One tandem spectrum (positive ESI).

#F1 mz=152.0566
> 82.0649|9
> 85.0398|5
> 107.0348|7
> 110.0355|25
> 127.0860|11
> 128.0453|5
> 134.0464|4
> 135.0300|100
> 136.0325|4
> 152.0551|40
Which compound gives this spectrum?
C5H5N5O, [M+H]+: guanine or an isomer (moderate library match). N=c1nc(O)c2nc[nH]c2[nH]1 Could also be Isoguanine (Nc1nc(=O)[nH]c2nc[nH]c12). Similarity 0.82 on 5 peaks. Retention time: 55 s.
Assigned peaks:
  152.0551 C5H6N5O+ precursor
  135.0300 C5H3N4O+
  134.0464 C5H4N5+
  110.0355 C4H4N3O+

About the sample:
Sample origin: Parabacteroides goldsteinii
Mass spectrometer: maXis
Study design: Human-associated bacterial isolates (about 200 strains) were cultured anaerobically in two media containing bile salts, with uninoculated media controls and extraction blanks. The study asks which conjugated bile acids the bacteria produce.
Run details: extract: methanol; strain: Parabacteroides goldsteinii CC87F; method: polar C18 reverse phase, positive ESI, maXis Q-ToF; medium: fecal culture medium with bile salts; time: 72 h anaerobic incubation; material: bacterial culture
Project: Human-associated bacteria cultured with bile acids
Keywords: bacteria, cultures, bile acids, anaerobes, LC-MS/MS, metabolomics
